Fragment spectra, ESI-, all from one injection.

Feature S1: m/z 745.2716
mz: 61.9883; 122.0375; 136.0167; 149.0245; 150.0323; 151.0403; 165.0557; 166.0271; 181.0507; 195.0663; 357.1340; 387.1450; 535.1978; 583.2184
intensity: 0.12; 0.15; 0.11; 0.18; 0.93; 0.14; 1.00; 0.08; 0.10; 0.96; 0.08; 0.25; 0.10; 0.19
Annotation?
Ion formula C37H45O16-; adduct and structure open. Collision energy 27.5.
Peaks: 583.2184 C31H35O11- (C6H10O5 lost); 535.1978 C30H31O9-; 387.1450 C21H23O7-; 195.0663 C10H11O4-; 181.0507 C9H9O4-; 165.0557 C9H9O3-; 151.0403 C8H7O3-; 150.0323 C8H6O3-•; 149.0245 C8H5O3-; 136.0167 C7H4O3-•; 122.0375 C7H6O2-•

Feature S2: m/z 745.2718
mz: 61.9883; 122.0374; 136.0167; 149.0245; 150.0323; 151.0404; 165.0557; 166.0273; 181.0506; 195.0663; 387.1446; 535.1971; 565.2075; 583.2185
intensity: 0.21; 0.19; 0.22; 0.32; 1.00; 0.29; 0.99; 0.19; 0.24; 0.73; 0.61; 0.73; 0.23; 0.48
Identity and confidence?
Ion formula C37H45O16-; adduct and structure open. Likely class: Lignan glycosides. Collision energy 27.5.
Peaks: 583.2185 C31H35O11- (C6H10O5 lost); 535.1971 C30H31O9-; 195.0663 C10H11O4-; 181.0506 C9H9O4-; 166.0273 C8H6O4-•; 165.0557 C9H9O3-; 151.0404 C8H7O3-; 150.0323 C8H6O3-•; 149.0245 C8H5O3-; 136.0167 C7H4O3-•; 122.0374 C7H6O2-•

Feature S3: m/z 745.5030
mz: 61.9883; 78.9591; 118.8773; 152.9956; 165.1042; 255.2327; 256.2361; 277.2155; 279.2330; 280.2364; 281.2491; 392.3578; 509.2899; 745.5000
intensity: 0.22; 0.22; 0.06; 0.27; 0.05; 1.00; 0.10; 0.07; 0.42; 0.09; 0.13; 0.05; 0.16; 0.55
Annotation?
[M-H]- of PG 16:0_18:2, C40H75O10P (rule-based lipid annotation). Collision energy 27.5.
Peaks: 745.5000 C40H74O10P- (precursor); 509.2899 C24H46O9P-; 281.2491 C18H33O2-; 279.2330 C18H31O2-; 255.2327 C16H31O2-; 152.9956 C3H6O5P-; 78.9591 O3P-

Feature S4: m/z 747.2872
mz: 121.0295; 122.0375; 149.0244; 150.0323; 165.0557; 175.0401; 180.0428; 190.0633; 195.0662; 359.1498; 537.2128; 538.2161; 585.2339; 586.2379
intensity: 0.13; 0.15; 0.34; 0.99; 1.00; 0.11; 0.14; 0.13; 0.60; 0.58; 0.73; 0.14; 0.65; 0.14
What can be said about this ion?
Likely formula C37H48O16 ([M-H]-, ion C37H47O16-). Collision energy 27.5.
Peaks: 585.2339 C31H37O11- (C6H10O5 lost); 537.2128 C30H33O9-; 195.0662 C10H11O4-; 190.0633 C11H10O3-•; 180.0428 C9H8O4-•; 175.0401 C10H7O3-; 165.0557 C9H9O3-; 150.0323 C8H6O3-•; 149.0244 C8H5O3-; 122.0375 C7H6O2-•; 121.0295 C7H5O2-

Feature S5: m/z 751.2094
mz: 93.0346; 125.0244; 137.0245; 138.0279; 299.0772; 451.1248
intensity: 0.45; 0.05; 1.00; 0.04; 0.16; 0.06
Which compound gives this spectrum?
Likely formula C34H40O19 ([M-H]-, ion C34H39O19-). Collision energy 27.5.
Peaks: 451.1248 C21H23O11-; 299.0772 C13H15O8-; 137.0245 C7H5O3-; 125.0244 C6H5O3-; 93.0346 C6H5O-

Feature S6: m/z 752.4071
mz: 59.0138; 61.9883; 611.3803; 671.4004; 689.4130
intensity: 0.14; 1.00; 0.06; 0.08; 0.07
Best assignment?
No annotation. Collision energy 27.5.

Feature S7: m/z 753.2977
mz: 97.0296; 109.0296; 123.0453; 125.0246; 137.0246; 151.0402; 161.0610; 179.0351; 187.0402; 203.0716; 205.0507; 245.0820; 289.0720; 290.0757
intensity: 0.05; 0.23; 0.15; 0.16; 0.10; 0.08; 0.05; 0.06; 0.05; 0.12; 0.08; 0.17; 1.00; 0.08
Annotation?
Ion formula probably C36H49O17-. Collision energy 27.5.
Peaks: 289.0720 C15H13O6-; 245.0820 C14H13O4-; 205.0507 C11H9O4-; 203.0716 C12H11O3-; 187.0402 C11H7O3-; 179.0351 C9H7O4-; 161.0610 C10H9O2-; 151.0402 C8H7O3-; 137.0246 C7H5O3-; 125.0246 C6H5O3-; 123.0453 C7H7O2-; 109.0296 C6H5O2-; 97.0296 C5H5O2-

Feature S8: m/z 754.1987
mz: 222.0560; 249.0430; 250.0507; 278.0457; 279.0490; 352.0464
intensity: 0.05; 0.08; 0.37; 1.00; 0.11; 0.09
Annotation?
Unassigned. Collision energy 27.5.

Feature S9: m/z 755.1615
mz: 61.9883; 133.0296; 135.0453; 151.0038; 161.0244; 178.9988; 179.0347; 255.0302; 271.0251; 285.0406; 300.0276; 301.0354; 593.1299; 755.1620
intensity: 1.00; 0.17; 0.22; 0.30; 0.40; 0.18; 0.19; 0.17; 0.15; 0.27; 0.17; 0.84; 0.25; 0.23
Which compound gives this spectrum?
No confident match or formula. Collision energy 27.5.

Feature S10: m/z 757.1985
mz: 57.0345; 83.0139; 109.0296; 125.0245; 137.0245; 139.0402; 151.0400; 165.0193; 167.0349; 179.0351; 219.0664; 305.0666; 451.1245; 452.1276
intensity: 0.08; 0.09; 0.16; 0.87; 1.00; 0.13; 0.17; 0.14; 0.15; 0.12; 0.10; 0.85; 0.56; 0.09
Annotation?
Ion formula probably C36H37O18-. Collision energy 27.5.
Peaks: 451.1245 C21H23O11-; 305.0666 C15H13O7-; 219.0664 C12H11O4-; 179.0351 C9H7O4-; 167.0349 C8H7O4-; 165.0193 C8H5O4-; 151.0400 C8H7O3-; 139.0402 C7H7O3-; 137.0245 C7H5O3-; 125.0245 C6H5O3-; 109.0296 C6H5O2-; 83.0139 C4H3O2-; 57.0345 C3H5O-

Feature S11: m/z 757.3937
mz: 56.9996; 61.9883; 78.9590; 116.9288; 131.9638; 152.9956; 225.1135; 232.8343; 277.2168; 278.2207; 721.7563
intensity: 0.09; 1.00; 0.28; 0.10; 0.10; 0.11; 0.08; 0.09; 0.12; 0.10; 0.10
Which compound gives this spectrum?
No confident match or formula. Collision energy 27.5.

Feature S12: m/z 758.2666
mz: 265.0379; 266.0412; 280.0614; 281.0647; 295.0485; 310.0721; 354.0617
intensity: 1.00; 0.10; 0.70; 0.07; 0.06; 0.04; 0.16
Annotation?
No annotation. Collision energy 27.5.

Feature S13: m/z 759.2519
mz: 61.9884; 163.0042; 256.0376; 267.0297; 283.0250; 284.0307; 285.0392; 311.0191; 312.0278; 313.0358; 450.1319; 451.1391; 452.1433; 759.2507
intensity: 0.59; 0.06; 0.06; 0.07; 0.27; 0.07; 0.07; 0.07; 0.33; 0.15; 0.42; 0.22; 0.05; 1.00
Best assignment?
Unknown. Collision energy 27.5.

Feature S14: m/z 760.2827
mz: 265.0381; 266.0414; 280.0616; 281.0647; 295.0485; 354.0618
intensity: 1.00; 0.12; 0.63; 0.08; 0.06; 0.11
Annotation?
Unassigned. Collision energy 27.5.

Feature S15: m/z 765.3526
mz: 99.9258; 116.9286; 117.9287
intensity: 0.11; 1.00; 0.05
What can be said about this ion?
No annotation. Collision energy 27.5.

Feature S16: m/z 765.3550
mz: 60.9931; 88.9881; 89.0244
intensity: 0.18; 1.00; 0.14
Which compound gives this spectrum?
Not annotated. Collision energy 27.5.

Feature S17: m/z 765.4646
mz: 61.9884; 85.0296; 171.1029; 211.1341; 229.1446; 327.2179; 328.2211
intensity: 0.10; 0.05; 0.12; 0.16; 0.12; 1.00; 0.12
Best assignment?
Unknown. Collision energy 27.5.

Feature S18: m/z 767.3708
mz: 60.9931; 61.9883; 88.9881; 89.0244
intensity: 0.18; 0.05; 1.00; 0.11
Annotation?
Not annotated. Collision energy 27.5.

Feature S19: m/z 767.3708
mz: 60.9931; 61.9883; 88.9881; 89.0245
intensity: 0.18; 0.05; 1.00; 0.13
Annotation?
Unknown. Collision energy 27.5.

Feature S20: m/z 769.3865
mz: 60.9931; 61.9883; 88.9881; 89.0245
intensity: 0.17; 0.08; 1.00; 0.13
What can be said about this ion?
Not annotated. Collision energy 27.5.

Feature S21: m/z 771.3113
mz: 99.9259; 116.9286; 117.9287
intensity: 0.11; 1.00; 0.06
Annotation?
Not annotated. Collision energy 27.5.

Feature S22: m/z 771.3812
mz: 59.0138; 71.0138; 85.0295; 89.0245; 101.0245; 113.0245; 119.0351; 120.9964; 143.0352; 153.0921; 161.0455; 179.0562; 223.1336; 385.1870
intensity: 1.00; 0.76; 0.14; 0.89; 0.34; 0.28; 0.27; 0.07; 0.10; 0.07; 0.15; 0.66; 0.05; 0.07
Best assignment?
Ion formula C38H59O16-; adduct and structure open. Collision energy 27.5.
Peaks: 385.1870 C19H29O8-; 223.1336 C13H19O3-; 179.0562 C6H11O6-; 161.0455 C6H9O5-; 153.0921 C9H13O2-; 143.0352 C6H7O4-; 119.0351 C4H7O4-; 113.0245 C5H5O3-; 101.0245 C4H5O3-; 89.0245 C3H5O3-; 85.0295 C4H5O2-; 71.0138 C3H3O2-; 59.0138 C2H3O2-

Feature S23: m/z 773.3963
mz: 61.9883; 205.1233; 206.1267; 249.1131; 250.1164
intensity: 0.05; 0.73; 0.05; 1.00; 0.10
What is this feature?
No annotation. Collision energy 27.5.

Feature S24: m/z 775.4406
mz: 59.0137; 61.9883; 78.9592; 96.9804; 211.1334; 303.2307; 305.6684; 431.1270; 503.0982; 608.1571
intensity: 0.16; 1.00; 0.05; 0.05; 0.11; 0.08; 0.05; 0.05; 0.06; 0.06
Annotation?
No annotation. Collision energy 27.5.

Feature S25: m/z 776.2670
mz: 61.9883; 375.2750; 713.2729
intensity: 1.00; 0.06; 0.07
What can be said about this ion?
Unknown. Collision energy 27.5.

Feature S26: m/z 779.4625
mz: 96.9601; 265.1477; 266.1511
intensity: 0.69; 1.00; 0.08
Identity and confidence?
Not annotated. Collision energy 27.5.

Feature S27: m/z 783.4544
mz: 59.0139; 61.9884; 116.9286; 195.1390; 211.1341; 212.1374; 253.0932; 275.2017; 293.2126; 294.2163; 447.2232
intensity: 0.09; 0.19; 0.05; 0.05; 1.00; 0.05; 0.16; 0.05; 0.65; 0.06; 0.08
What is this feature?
Not annotated. Collision energy 27.5.

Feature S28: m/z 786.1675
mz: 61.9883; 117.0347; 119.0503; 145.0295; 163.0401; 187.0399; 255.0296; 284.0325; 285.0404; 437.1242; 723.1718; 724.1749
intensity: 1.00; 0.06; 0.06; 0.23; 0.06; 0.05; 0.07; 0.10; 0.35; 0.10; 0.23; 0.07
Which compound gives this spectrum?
Not annotated. Collision energy 27.5.

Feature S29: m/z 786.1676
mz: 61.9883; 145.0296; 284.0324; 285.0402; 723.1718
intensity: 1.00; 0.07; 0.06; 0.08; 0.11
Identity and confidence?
Unknown. Collision energy 27.5.

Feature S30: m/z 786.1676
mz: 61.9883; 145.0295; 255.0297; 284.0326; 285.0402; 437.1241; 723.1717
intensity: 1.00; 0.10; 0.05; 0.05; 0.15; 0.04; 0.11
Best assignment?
No annotation. Collision energy 27.5.

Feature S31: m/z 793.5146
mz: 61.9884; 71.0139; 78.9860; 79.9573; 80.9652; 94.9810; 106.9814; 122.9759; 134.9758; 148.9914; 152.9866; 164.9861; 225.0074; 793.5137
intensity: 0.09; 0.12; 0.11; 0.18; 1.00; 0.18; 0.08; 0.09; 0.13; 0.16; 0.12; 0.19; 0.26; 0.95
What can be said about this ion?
[M-H]- of SQDG 32:0, C41H78O12S (rule-based lipid annotation). Collision energy 27.5.
Peaks: 793.5137 C41H77O12S- (precursor); 225.0074 C6H9O7S-; 164.9861 C4H5O5S-; 152.9866 C3H5O5S-; 148.9914 C4H5O4S-; 134.9758 C3H3O4S-; 122.9759 C2H3O4S-; 106.9814 C2H3O3S-; 94.9810 CH3O3S-; 80.9652 HO3S-; 78.9860 CH3O2S-; 71.0139 C3H3O2-

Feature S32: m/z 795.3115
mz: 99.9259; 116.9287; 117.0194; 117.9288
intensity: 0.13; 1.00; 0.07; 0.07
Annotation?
No confident match or formula. Collision energy 27.5.

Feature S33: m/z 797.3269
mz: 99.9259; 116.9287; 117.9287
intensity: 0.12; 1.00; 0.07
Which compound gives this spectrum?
Not annotated. Collision energy 27.5.

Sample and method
Source given for the study: Laurus nobilis
MS platform: Q Exactive
Title: Reference metabolome of Laurus nobilis, several tissues, redundant spectra removed
